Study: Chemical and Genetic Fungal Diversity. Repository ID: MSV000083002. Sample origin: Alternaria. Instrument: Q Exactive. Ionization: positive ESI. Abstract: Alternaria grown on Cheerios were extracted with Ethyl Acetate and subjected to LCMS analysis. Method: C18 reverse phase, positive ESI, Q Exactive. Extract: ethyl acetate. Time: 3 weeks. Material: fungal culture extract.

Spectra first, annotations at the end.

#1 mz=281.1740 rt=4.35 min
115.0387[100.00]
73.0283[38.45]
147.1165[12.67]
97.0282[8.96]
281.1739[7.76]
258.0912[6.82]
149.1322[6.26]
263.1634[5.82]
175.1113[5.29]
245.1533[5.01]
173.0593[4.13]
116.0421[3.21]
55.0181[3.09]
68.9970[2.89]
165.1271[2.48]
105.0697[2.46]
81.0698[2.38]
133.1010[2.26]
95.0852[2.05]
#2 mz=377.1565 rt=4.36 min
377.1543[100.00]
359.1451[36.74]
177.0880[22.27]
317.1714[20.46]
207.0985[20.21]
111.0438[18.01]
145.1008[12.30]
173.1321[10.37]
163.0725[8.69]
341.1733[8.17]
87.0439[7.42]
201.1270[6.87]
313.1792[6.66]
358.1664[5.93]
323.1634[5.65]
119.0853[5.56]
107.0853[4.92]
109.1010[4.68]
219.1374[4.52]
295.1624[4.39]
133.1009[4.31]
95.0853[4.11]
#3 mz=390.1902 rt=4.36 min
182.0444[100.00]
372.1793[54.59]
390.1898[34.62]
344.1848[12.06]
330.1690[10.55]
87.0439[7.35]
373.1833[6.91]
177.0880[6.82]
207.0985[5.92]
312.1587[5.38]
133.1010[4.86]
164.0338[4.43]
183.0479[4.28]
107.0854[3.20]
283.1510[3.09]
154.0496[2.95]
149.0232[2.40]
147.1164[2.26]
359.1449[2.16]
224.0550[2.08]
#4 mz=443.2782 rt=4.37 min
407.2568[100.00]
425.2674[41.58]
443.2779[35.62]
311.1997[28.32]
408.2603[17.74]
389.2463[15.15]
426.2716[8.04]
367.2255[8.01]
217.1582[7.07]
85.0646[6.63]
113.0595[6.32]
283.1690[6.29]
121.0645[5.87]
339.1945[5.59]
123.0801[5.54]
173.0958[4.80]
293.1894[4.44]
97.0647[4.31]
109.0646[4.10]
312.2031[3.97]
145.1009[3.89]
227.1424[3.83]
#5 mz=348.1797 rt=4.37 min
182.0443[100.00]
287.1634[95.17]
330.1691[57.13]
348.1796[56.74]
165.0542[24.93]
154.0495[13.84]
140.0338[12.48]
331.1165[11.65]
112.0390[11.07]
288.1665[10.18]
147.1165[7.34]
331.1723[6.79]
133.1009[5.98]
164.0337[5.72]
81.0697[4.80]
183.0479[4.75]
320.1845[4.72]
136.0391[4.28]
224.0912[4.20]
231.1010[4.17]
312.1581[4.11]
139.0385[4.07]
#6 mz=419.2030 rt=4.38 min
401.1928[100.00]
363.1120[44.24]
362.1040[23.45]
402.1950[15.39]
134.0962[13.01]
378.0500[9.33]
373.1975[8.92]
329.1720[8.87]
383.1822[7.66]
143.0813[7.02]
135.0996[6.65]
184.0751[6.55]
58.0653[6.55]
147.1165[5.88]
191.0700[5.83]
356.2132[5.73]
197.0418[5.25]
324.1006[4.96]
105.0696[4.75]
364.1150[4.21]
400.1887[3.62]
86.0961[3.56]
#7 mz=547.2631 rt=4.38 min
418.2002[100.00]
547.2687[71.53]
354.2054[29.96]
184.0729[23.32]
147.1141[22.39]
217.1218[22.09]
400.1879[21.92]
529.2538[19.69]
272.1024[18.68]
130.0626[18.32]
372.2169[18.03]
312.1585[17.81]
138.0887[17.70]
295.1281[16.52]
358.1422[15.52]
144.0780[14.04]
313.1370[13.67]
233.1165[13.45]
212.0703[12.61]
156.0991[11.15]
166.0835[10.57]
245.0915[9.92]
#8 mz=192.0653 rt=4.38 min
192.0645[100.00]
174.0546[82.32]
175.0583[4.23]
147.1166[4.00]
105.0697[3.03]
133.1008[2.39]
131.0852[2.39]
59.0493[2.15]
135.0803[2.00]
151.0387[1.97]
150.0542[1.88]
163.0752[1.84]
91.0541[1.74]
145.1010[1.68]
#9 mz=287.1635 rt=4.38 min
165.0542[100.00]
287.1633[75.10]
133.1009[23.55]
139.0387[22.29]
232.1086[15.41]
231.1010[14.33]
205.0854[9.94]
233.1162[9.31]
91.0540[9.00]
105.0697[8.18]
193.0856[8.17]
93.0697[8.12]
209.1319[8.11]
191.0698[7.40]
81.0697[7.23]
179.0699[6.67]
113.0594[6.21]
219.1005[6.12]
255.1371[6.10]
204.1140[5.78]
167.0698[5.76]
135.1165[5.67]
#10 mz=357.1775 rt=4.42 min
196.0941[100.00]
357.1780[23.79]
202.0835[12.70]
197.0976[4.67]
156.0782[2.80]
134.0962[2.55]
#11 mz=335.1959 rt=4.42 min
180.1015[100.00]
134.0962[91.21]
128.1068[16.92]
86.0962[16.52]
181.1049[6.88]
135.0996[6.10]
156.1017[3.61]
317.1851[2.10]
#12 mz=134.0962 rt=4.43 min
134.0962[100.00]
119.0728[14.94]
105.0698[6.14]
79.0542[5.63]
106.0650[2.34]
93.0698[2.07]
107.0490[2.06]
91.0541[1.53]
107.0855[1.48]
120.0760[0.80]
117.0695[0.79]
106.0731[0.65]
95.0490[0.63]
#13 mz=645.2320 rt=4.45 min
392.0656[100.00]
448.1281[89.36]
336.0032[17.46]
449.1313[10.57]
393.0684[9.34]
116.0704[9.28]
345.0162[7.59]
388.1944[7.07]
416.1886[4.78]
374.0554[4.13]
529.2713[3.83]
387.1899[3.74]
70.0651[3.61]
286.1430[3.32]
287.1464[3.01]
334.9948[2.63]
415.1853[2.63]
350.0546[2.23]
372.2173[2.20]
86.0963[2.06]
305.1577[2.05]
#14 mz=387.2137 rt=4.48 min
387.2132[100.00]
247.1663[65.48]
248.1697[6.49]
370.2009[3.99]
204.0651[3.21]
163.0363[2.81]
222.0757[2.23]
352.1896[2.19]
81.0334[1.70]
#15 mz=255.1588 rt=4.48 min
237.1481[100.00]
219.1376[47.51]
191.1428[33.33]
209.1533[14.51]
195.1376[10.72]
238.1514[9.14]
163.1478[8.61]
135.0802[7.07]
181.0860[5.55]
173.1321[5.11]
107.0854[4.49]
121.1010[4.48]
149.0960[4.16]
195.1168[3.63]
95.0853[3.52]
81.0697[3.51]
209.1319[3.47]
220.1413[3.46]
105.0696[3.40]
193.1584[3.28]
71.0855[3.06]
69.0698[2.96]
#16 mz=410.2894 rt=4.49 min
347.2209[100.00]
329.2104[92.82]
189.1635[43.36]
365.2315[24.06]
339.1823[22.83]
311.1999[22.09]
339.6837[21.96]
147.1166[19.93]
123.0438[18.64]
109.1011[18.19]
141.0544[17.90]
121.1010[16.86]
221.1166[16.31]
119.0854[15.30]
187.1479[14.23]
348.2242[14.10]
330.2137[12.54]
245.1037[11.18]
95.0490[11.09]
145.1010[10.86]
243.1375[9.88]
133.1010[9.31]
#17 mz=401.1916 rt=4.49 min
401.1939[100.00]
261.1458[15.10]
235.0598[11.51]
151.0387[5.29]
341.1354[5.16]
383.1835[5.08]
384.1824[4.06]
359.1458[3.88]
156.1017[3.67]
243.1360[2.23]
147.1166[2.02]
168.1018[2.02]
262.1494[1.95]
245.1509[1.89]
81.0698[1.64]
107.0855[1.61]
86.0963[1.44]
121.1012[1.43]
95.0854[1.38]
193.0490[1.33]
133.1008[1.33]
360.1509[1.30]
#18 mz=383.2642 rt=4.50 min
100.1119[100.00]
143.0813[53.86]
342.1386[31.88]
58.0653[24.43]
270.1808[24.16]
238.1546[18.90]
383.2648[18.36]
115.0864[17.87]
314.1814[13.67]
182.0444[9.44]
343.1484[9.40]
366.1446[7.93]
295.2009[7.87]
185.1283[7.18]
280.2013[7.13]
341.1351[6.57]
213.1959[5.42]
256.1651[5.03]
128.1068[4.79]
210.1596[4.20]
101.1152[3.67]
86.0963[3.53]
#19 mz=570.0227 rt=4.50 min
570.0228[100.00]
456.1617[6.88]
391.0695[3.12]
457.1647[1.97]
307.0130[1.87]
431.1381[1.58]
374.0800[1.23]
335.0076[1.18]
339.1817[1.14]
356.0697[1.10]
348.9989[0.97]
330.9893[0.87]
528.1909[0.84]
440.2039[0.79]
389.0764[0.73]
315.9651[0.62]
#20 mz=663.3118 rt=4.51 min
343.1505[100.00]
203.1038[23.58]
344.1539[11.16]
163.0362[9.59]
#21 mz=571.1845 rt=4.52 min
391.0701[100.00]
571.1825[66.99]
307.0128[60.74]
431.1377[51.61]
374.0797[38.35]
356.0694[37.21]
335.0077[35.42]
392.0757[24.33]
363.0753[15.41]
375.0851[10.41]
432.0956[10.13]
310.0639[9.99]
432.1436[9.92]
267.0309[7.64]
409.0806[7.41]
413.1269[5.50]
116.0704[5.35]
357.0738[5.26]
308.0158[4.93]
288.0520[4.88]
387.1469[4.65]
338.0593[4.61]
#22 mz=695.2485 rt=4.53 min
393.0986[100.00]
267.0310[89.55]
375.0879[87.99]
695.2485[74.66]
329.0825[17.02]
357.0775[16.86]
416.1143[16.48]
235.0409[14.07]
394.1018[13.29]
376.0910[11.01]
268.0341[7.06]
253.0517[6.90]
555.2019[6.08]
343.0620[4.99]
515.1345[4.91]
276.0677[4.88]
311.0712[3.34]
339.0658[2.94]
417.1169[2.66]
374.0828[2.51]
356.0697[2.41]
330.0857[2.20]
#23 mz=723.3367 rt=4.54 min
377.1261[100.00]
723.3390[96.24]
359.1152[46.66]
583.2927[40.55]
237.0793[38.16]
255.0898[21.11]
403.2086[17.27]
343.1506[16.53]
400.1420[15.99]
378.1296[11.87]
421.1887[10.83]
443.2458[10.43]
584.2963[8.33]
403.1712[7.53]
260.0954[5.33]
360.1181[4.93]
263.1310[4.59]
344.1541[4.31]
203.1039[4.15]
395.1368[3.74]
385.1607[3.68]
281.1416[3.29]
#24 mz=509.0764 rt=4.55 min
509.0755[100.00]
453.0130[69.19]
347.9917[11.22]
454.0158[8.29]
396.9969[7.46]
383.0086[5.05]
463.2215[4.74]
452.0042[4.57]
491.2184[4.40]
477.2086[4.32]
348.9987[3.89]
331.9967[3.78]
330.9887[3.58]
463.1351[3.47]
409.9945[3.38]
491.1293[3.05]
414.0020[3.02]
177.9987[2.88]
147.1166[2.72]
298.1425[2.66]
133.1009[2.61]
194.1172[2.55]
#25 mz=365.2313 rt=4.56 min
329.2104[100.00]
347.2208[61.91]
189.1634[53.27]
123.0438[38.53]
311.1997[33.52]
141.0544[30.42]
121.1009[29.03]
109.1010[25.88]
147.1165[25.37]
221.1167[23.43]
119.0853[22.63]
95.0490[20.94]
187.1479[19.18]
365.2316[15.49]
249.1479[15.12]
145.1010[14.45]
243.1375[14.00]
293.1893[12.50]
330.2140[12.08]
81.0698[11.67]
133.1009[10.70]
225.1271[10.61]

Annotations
1 (281.1740): Likely formula C16H24O4 ([M+H]+, ion C16H25O4+).
Assigned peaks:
  73.0283 C3H5O2+
  97.0282 C5H5O2+
  115.0387 C5H7O3+
  147.1165 C11H15+
  149.1322 C11H17+
  175.1113 C12H15O+
  245.1533 C16H21O2+ (loss of 2 H2O)
  263.1634 C16H23O3+ (loss of H2O)
  281.1739 precursor
2 (377.1565): Likely formula C18H26O7 ([M+Na]+, ion C18H26NaO7+). Confidence 0.94.
Assigned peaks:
  87.0439 C4H7O2+
  95.0853 C7H11+
  107.0853 C8H11+
  109.1010 C8H13+
  111.0438 C6H7O2+
  119.0853 C9H11+
  145.1008 C11H13+
  163.0725 C8H12NaO2+
  173.1321 C13H17+
  177.0880 C9H14NaO2+
  201.1270 C14H17O+
  207.0985 C10H16NaO3+
  219.1374 C14H19O2+
  359.1451 C18H24NaO6+ (loss of H2O)
  377.1543 precursor
3 (390.1902): Likely formula C21H27NO6 ([M+H]+, ion C21H28NO6+). Confidence 0.92.
Assigned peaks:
  87.0439 C4H7O2+
  164.0338 C8H6NO3+
  182.0444 C8H8NO4+
  312.1587 C19H22NO3+ (loss of C2H6O3)
  330.1690 C19H24NO4+ (loss of C2H4O2)
  344.1848 C20H26NO4+ (loss of CH2O2)
  372.1793 C21H26NO5+ (loss of H2O)
  390.1898 precursor
4 (443.2782): Ion formula C27H39O5+; adduct and structure open.
Assigned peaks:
  85.0646 C5H9O+
  97.0647 C6H9O+
  109.0646 C7H9O+
  113.0595 C6H9O2+
  121.0645 C8H9O+
  123.0801 C8H11O+
  173.0958 C12H13O+
  217.1582 C15H21O+
  283.1690 C19H23O2+
  293.1894 C21H25O+
  311.1997 C21H27O2+
  339.1945 C22H27O3+
  367.2255 C24H31O3+ (loss of C3H8O2)
  389.2463 C27H33O2+ (loss of 3 H2O)
  407.2568 C27H35O3+ (loss of 2 H2O)
  425.2674 C27H37O4+ (loss of H2O)
  443.2779 precursor
5 (348.1797): Ion formula C19H26NO5+; adduct and structure open.
Assigned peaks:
  81.0697 C6H9+
  112.0390 C5H6NO2+
  136.0391 C7H6NO2+
  139.0385 C7H7O3+
  140.0338 C6H6NO3+
  147.1165 C11H15+
  154.0495 C7H8NO3+
  164.0337 C8H6NO3+
  165.0542 C9H9O3+
  182.0443 C8H8NO4+
  224.0912 C11H14NO4+
  231.1010 C14H15O3+
  287.1634 C18H23O3+ (loss of CH3NO2)
  312.1581 C19H22NO3+ (loss of 2 H2O)
  320.1845 C18H26NO4+ (loss of CO)
  330.1691 C19H24NO4+ (loss of H2O)
  348.1796 precursor
6 (419.2030): Likely formula C21H32O7 ([M+Na]+, ion C21H32NaO7+). Confidence 0.91.
Assigned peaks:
  105.0696 C8H9+
  147.1165 C11H15+
  191.0700 C11H11O3+
  197.0418 C7H10NaO5+
  329.1720 C18H26NaO4+ (loss of C3H6O3)
  373.1975 C20H30NaO5+ (loss of CH2O2)
  401.1928 C21H30NaO6+ (loss of H2O)
7 (547.2631): No confident match or formula.
8 (192.0653): Ion formula C10H10NO3+; adduct and structure open.
Assigned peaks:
  174.0546 C10H8NO2+ (loss of H2O)
  192.0645 precursor
9 (287.1635): Ion formula C18H23O3+; adduct and structure open.
Assigned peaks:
  81.0697 C6H9+
  91.0540 C7H7+
  93.0697 C7H9+
  105.0697 C8H9+
  113.0594 C6H9O2+
  135.1165 C10H15+
  139.0387 C7H7O3+
  165.0542 C9H9O3+
  167.0698 C9H11O3+
  179.0699 C10H11O3+
  191.0698 C11H11O3+ (loss of C7H12)
  193.0856 C11H13O3+ (loss of C7H10)
  205.0854 C12H13O3+ (loss of C6H10)
  209.1319 C16H17+ (loss of C2H6O3)
  219.1005 C13H15O3+ (loss of C5H8)
  231.1010 C14H15O3+ (loss of C4H8)
  232.1086 C14H16O3+•
  233.1162 C14H17O3+ (loss of C4H6)
  255.1371 C17H19O2+ (loss of CH4O)
  287.1633 precursor
10 (357.1775): Likely formula C18H26N2O4 ([M+Na]+, ion C18H26N2NaO4+). Likely class: Carboxylic acids and derivatives. Confidence 1.00.
Chance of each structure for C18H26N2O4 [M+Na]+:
  Simplicilliumtide H, CCC(C)C(NC(C)=O)C(=O)N(C)C(Cc1ccccc1)C(=O)O (0.28)
  CC(=O)NC(CC(C)C)C(=O)N(C)C(Cc1ccccc1)C(=O)O (in silico) (0.10)
  CC(NC(=O)C(C)(C)C)C(=O)N(C)C(Cc1ccccc1)C(=O)O (0.06)
  other (0.56)
Assigned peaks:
  196.0941 C8H15NNaO3+
  202.0835 C10H13NNaO2+
  357.1780 precursor
11 (335.1959): Likely formula C18H26N2O4 ([M+H]+, ion C18H27N2O4+). Likely class: Carboxylic acids and derivatives.
Chance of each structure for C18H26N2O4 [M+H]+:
  Simplicilliumtide H, CCC(C)C(NC(C)=O)C(=O)N(C)C(Cc1ccccc1)C(=O)O (0.24)
  CC(=O)NC(CC(C)C)C(=O)N(C)C(Cc1ccccc1)C(=O)O (in silico) (0.06)
  other (0.70)
Assigned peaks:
  86.0962 C5H12N+
  128.1068 C7H14NO+
  134.0962 C9H12N+
  180.1015 C10H14NO2+
12 (134.0962): Ion formula C9H12N+; adduct and structure open. Possibly formed in the source. Confidence 1.00.
Assigned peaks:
  79.0542 C6H7+ (loss of C3H5N)
  91.0541 C7H7+ (loss of C2H5N)
  93.0698 C7H9+ (loss of C2H3N)
  105.0698 C8H9+ (loss of CH3N)
  106.0650 C7H8N+ (loss of C2H4)
  107.0855 C8H11+ (loss of HCN)
  117.0695 C9H9+ (loss of NH3)
  119.0728 C8H9N+•
  134.0962 precursor
13 (645.2320): No confident match or formula.
14 (387.2137): Likely formula C21H32O5 ([M+Na]+, ion C21H32NaO5+).
Chance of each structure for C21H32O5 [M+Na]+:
  Talarolutin B, CC1CC(=O)C2=C(O1)OC1(C)CCC3C(C)(C)C(O)CC(O)C3(C)C1C2 (0.21)
  Tricycloalternarene 6a, CC(CCC(O)C(C)(C)O)C1=CCC2(C)OC3=C(CC12)C(=O)CCC3O (0.11)
  Tricycloalternarene E, CC(CO)CCCC(C)C1=CCC2(C)OC3=C(CC12O)C(=O)C(O)CC3 (0.11)
  Tricycloalternarene 6b, CC(CCC(O)C(C)(C)O)C1=CCC2(C)OC3=C(CC12)C(=O)C(O)CC3 (0.08)
  other (0.49)
Assigned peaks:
  163.0363 C7H8NaO3+
  247.1663 C14H24NaO2+
  387.2132 precursor
15 (255.1588): Likely formula C14H22O4 ([M+H]+, ion C14H23O4+).
Assigned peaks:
  107.0854 C8H11+
  121.1010 C9H13+
  135.0802 C9H11O+
  149.0960 C10H13O+
  163.1478 C12H19+ (loss of C2H4O4)
  173.1321 C13H17+ (loss of CH6O4)
  181.0860 C10H13O3+ (loss of C4H10O)
  191.1428 C13H19O+ (loss of CH2O2 + H2O)
  195.1376 C12H19O2+ (loss of C2H4O2)
  209.1533 C13H21O2+ (loss of CH2O2)
  219.1376 C14H19O2+ (loss of 2 H2O)
  237.1481 C14H21O3+ (loss of H2O)
16 (410.2894): Likely formula C23H36O5 ([M+NH4]+, ion C23H40NO5+). Likely class: Prenol lipids.
Assigned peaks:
  95.0490 C6H7O+
  109.1011 C8H13+
  119.0854 C9H11+
  121.1010 C9H13+
  123.0438 C7H7O2+
  141.0544 C7H9O3+
  145.1010 C11H13+
  147.1166 C11H15+
  187.1479 C14H19+
  189.1635 C14H21+
  221.1166 C13H17O3+
  311.1999 C21H27O2+ (loss of C2H13NO3)
  329.2104 C21H29O3+ (loss of C2H11NO2)
  347.2209 C21H31O4+ (loss of C2H9NO)
  365.2315 C21H33O5+ (loss of C2H7N)
17 (401.1916): Likely formula C21H30O6 ([M+Na]+, ion C21H30NaO6+).
Assigned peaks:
  81.0698 C6H9+
  95.0854 C7H11+
  107.0855 C8H11+
  121.1012 C9H13+
  147.1166 C11H15+
  151.0387 C8H7O3+
  193.0490 C10H9O4+
  235.0598 C12H11O5+
  243.1360 C14H20NaO2+
  245.1509 C14H22NaO2+
  261.1458 C14H22NaO3+
  341.1354 C18H22NaO5+ (loss of C3H8O)
  359.1458 C18H24NaO6+ (loss of C3H6)
  383.1835 C21H28NaO5+ (loss of H2O)
  401.1939 precursor
18 (383.2642): Likely formula C19H34N4O4 ([M+H]+, ion C19H35N4O4+). Likely class: Carboxylic acids and derivatives. Confidence 0.98.
Assigned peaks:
  58.0653 C3H8N+
  100.1119 C6H14N+
  115.0864 C5H11N2O+
  128.1068 C7H14NO+
  143.0813 C6H11N2O2+
  182.0444 C8H8NO4+
  185.1283 C9H17N2O2+
  210.1596 C11H20N3O+
  213.1959 C12H25N2O+
  238.1546 C12H20N3O2+
  256.1651 C12H22N3O3+
  270.1808 C13H24N3O3+
  280.2013 C15H26N3O2+
  295.2009 C16H27N2O3+ (loss of C3H8N2O)
  383.2648 precursor
19 (570.0227): Unassigned.
20 (663.3118): Ion formula C36H48NaO10+; adduct and structure open.
Assigned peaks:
  163.0362 C7H8NaO3+
  203.1038 C11H16NaO2+
  343.1505 C18H24NaO5+
21 (571.1845): C25H25F2N8O6+ fits the precursor and fragments; [M+H]+ of C25H24F2N8O6. Structure not assigned.
Assigned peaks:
  116.0704 C5H10NO2+
  338.0593 C15H6F2N7O+
  432.0956 C21H13FN6O4+•
  571.1825 precursor
22 (695.2485): Not annotated.
23 (723.3367): Unknown.
24 (509.0764): Unassigned.
25 (365.2313): Likely formula C21H32O5 ([M+H]+, ion C21H33O5+).
Assigned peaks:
  81.0698 C6H9+
  95.0490 C6H7O+
  109.1010 C8H13+
  119.0853 C9H11+
  121.1009 C9H13+
  123.0438 C7H7O2+
  141.0544 C7H9O3+
  145.1010 C11H13+
  147.1165 C11H15+
  187.1479 C14H19+
  189.1634 C14H21+
  221.1167 C13H17O3+
  249.1479 C15H21O3+
  293.1893 C21H25O+ (loss of H8O4)
  311.1997 C21H27O2+ (loss of 3 H2O)
  329.2104 C21H29O3+ (loss of 2 H2O)
  347.2208 C21H31O4+ (loss of H2O)
  365.2316 precursor
